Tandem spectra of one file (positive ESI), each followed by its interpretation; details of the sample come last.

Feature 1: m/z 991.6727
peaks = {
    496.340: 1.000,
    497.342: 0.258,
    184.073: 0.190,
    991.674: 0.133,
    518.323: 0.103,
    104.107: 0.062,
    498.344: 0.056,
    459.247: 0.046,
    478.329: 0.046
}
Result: Ion formula C48H101N2O14P2+; adduct and structure open. RT 7.0 min.
Annotated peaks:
- m/z 104.107 C5H14NO+
- m/z 991.674 C48H101N2O14P2+ precursor

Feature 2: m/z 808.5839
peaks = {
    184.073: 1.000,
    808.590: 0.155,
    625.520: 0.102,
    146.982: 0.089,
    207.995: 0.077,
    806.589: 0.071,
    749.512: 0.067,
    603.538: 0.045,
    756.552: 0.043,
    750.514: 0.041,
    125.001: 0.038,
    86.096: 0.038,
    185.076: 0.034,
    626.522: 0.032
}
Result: Ion formula C44H84NNaO8P+; adduct and structure open. Class: Glycerophospholipids. Another ion of the same compound would help confirm this. RT 8.8 min.
Annotated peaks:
- m/z 146.982 C2H5NaO4P+
- m/z 625.520 C41H69O4+
- m/z 749.512 C41H75NaO8P+ loss of C3H9N

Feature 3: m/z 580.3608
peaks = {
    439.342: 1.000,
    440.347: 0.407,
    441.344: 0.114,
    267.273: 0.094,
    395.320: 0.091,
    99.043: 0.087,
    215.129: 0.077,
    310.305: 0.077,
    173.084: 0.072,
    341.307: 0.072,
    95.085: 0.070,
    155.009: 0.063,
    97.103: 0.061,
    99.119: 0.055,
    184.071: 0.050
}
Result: Ion formula C28H55NO9P+; adduct and structure open. Class: Glycerophospholipids. RT 8.0 min.
Annotated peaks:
- m/z 95.085 C7H11+
- m/z 155.009 C3H8O5P+
- m/z 215.129 C11H19O4+
- m/z 341.307 C21H41O3+
- m/z 439.342 C26H47O5+

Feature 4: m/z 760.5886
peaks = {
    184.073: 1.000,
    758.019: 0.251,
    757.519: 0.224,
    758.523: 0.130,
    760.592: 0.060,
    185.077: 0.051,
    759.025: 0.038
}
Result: [M+H]+ of PC 34:1, C42H82NO8P. RT 9.8 min.

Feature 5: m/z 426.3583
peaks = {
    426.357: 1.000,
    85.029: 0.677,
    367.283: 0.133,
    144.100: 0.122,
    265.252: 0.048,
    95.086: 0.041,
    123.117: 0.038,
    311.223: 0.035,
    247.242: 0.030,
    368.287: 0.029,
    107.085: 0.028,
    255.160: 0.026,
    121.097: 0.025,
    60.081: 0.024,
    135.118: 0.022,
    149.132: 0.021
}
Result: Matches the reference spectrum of CAR 18:1: C25H47NO4, ion [M+H]+. RT 7.6 min.
Annotated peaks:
- m/z 85.029 C4H5O2+
- m/z 95.086 C7H11+
- m/z 247.242 C18H31+
- m/z 255.160 C14H23O4+
- m/z 265.252 C18H33O+
- m/z 311.223 C18H31O4+
- m/z 367.283 C22H39O4+ loss of C3H9N
- m/z 426.357 C25H48NO4+ precursor

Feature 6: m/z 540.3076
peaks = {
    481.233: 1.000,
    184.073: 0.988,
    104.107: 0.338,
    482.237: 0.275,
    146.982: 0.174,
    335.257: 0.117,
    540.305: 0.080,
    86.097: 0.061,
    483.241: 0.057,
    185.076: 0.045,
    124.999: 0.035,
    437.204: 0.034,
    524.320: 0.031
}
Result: Ion formula C26H48NNaO7P+; adduct and structure open. Class: Glycerophospholipids. RT 6.5 min.
Annotated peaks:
- m/z 86.097 C5H12N+
- m/z 104.107 C5H14NO+
- m/z 146.982 C2H5NaO4P+
- m/z 481.233 C23H39NaO7P+ loss of C3H9N
- m/z 540.305 C26H48NNaO7P+ precursor

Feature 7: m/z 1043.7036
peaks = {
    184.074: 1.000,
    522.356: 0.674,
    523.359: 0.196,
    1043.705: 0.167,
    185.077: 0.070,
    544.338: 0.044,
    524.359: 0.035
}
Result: Ion formula C52H105N2O14P2+; adduct and structure open. Class: Glycerophospholipids. RT 7.1 min.

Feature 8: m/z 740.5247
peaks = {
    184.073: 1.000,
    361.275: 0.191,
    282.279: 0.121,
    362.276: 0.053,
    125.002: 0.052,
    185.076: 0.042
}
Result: Ion formula C41H75NO8P+; adduct and structure open. Class: Glycerophospholipids. RT 9.8 min.
Annotated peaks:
- m/z 282.279 C18H36NO+
- m/z 361.275 C23H37O3+

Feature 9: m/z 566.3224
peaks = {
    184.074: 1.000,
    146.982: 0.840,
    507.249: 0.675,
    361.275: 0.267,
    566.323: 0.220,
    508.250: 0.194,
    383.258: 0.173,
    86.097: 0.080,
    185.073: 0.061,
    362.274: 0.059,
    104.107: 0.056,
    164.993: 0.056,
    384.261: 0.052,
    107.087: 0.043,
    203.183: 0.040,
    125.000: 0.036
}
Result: Ion formula C28H50NNaO7P+; adduct and structure open. Class: Glycerophospholipids. RT 6.7 min.
Annotated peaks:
- m/z 86.097 C5H12N+
- m/z 104.107 C5H14NO+
- m/z 146.982 C2H5NaO4P+
- m/z 164.993 C2H7NaO5P+
- m/z 361.275 C23H37O3+
- m/z 383.258 C25H35O3+
- m/z 507.249 C25H41NaO7P+ loss of C3H9N
- m/z 566.323 C28H50NNaO7P+ precursor

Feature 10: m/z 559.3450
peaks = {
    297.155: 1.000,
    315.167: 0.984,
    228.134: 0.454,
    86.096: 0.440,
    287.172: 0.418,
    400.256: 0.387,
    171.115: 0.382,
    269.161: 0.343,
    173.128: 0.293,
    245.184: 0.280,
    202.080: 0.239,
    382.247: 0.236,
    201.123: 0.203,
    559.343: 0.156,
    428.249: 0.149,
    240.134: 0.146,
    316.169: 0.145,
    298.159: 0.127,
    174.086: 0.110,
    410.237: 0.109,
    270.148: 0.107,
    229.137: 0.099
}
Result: C25H47N6O8+; most likely C25H46N6O8 as [M+H]+. No structure assigned. Class: Carboxylic acids and derivatives. RT 3.9 min.
Annotated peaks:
- m/z 86.096 C5H12N+
- m/z 173.128 C8H17N2O2+
- m/z 201.123 C9H17N2O3+
- m/z 228.134 C10H18N3O3+
- m/z 240.134 C11H18N3O3+
- m/z 270.148 C17H20NO2+
- m/z 315.167 C13H23N4O5+
- m/z 400.256 C18H34N5O5+
- m/z 428.249 C19H34N5O6+
- m/z 559.343 C25H47N6O8+ precursor

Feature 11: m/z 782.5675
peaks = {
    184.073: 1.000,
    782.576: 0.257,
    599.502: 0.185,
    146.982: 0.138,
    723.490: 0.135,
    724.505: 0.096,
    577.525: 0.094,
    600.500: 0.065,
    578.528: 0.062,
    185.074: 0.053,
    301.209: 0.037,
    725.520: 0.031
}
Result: Ion formula C42H82NNaO8P+; adduct and structure open. Class: Glycerophospholipids. RT 8.9 min.
Annotated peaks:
- m/z 146.982 C2H5NaO4P+
- m/z 723.490 C39H73NaO8P+ loss of C3H9N

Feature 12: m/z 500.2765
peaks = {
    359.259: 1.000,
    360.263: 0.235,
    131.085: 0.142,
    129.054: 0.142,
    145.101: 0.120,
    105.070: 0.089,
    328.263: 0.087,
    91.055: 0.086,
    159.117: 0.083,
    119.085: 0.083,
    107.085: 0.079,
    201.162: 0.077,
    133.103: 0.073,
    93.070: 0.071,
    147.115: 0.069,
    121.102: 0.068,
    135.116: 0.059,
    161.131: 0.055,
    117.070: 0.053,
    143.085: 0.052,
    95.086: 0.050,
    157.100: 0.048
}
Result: Level 3: LPE 20:5 | C25H42NO7P | [M+H]+. RT 6.4 min.
Annotated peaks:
- m/z 91.055 C7H7+
- m/z 93.070 C7H9+
- m/z 95.086 C7H11+
- m/z 105.070 C8H9+
- m/z 107.085 C8H11+
- m/z 117.070 C9H9+
- m/z 119.085 C9H11+
- m/z 121.102 C9H13+
- m/z 129.054 C6H9O3+
- m/z 131.085 C10H11+
- m/z 135.116 C10H15+
- m/z 143.085 C11H11+
- m/z 145.101 C11H13+
- m/z 159.117 C12H15+
- m/z 328.263 C22H34NO+
- m/z 359.259 C23H35O3+

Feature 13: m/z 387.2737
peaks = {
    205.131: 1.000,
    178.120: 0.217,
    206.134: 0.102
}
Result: Ion formula C20H36N4NaO2+; adduct and structure open. RT 4.1 min.
Annotated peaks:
- m/z 178.120 C9H17NNaO+
- m/z 205.131 C10H18N2NaO+

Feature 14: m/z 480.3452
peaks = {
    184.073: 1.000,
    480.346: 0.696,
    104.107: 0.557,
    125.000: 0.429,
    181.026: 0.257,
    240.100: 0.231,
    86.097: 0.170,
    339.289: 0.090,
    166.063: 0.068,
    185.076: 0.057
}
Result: Ion formula C24H51NO6P+; adduct and structure open. Class: Glycerophospholipids. RT 7.2 min.
Annotated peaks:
- m/z 86.097 C5H12N+
- m/z 104.107 C5H14NO+
- m/z 125.000 C2H6O4P+
- m/z 166.063 C5H13NO3P+
- m/z 181.026 C5H10O5P+
- m/z 240.100 C8H19NO5P+
- m/z 339.289 C21H39O3+
- m/z 480.346 C24H51NO6P+ precursor

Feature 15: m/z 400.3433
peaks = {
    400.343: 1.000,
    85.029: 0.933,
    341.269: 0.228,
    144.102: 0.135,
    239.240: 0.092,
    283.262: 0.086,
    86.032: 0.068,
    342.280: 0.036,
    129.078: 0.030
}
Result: Fragments are those of a acylcarnitine. Mass fits CAR 16:0, C23H45NO4, as [M+H]+. RT 7.4 min.
Annotated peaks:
- m/z 85.029 C4H5O2+
- m/z 144.102 C7H14NO2+
- m/z 283.262 C18H35O2+
- m/z 341.269 C20H37O4+ loss of C3H9N
- m/z 400.343 C23H46NO4+ precursor

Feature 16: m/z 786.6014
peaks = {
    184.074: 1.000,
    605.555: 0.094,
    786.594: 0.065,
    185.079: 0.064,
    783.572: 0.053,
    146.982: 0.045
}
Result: Ion formula C44H85NO8P+; adduct and structure open. Class: Glycerophospholipids. RT 10.0 min.

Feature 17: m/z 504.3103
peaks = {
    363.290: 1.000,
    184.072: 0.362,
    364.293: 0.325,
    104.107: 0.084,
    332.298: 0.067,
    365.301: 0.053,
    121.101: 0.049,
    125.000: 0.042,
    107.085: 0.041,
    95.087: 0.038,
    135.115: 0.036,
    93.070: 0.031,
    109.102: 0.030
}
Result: Ion formula C25H47NO7P+; adduct and structure open. Class: Glycerophospholipids. RT 6.9 min.
Annotated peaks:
- m/z 104.107 C5H14NO+
- m/z 107.085 C8H11+
- m/z 121.101 C9H13+
- m/z 125.000 C2H6O4P+
- m/z 363.290 C23H39O3+

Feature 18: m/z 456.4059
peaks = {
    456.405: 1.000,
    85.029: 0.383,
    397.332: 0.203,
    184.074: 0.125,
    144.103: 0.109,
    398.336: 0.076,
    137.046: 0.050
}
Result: Level 3: CAR 20:0 | C27H53NO4 | [M+H]+. RT 8.7 min.
Annotated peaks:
- m/z 85.029 C4H5O2+
- m/z 144.103 C7H14NO2+
- m/z 397.332 C24H45O4+ loss of C3H9N
- m/z 456.405 C27H54NO4+ precursor

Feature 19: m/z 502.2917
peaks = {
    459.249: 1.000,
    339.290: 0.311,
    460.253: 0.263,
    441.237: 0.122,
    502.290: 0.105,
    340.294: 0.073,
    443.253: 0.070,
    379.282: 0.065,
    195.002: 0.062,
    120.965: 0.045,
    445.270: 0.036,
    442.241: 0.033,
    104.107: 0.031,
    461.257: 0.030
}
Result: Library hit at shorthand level: LPE 18:1 | C23H46NO7P | [M+Na]+. Class: lysophosphatidylethanolamine. RT 7.1 min.
Annotated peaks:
- m/z 195.002 C3H9NaO6P+
- m/z 339.290 C21H39O3+
- m/z 379.282 C21H40NaO4+
- m/z 441.237 C21H39NaO6P+ loss of C2H7NO
- m/z 459.249 C21H41NaO7P+ loss of C2H5N
- m/z 502.290 C23H46NNaO7P+ precursor

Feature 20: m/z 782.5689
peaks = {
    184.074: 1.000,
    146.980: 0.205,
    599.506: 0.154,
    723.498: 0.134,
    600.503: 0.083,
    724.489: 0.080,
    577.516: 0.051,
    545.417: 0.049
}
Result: Ion formula C42H82NNaO8P+; adduct and structure open. Class: Glycerophospholipids. RT 8.4 min.
Annotated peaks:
- m/z 545.417 C32H58NaO5+
- m/z 599.506 C39H67O4+
- m/z 724.489 C38H72NNaO8P+ loss of C4H10

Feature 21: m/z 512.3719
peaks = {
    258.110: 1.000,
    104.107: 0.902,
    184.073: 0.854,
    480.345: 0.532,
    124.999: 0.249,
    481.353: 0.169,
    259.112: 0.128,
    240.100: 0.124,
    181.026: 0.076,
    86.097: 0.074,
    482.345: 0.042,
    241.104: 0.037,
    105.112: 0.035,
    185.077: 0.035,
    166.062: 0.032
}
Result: C25H55NO7P+; most likely C25H54NO7P as [M+H]+. No structure assigned. Class: Glycerophospholipids. RT 7.1 min.
Structure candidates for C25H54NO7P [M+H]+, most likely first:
- 1-O-(2-methoxyhexadecyl)-glycerol-3-phosphocholine, CCCCCCCCCCCCCCC(COCC(O)COP(=O)([O-])OCC[N+](C)(C)C)OC, p=0.23
- CCCCCCCCCCCCCCCC(OC)OCC(O)COP(=O)([O-])OCC[N+](C)(C)C (in silico), p=0.13
- none of these, p=0.64
Annotated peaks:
- m/z 86.097 C5H12N+
- m/z 104.107 C5H14NO+
- m/z 124.999 C2H6O4P+
- m/z 181.026 C5H10O5P+
- m/z 240.100 C8H19NO5P+
- m/z 258.110 C8H21NO6P+
- m/z 480.345 C24H51NO6P+ loss of CH4O

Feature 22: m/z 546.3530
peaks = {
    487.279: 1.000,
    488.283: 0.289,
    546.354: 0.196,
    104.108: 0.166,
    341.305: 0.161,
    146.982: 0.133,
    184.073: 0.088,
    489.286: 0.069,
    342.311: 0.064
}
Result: Tentative: LPC 18:0 (C26H54NO7P, [M+Na]+). (lysophosphatidylcholine). RT 7.7 min.
Annotated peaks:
- m/z 104.108 C5H14NO+
- m/z 146.982 C2H5NaO4P+
- m/z 341.305 C21H41O3+
- m/z 487.279 C23H45NaO7P+ loss of C3H9N
- m/z 546.354 C26H54NNaO7P+ precursor

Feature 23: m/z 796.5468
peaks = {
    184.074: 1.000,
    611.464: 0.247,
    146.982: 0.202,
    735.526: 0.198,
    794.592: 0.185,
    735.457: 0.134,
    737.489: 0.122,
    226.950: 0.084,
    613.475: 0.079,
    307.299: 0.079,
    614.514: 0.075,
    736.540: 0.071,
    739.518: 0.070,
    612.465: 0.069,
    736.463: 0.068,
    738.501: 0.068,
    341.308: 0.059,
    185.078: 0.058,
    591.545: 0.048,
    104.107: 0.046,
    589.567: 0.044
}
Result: C44H79NO9P+; most likely C44H78NO9P as [M+H]+. No structure assigned. Class: Glycerophospholipids. RT 10.2 min.
Annotated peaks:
- m/z 104.107 C5H14NO+
- m/z 307.299 C21H39O+
- m/z 613.475 C39H66O3P+
- m/z 614.514 C39H68NO4+

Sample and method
Source given for the study: food metagenome
Mass spectrometer: maXis
Study design: Food and beverage samples (tea, coffee, tomato, meat, milk and yogurt) were profiled by untargeted LC-MS/MS as part of a FoodOmics class project. The design is mainly a survey of food types, with some time-course tomato samples.
Extract: ethanol
Method: C18 reversed-phase UHPLC, maXis Impact, positive mode
Material: beef
Study: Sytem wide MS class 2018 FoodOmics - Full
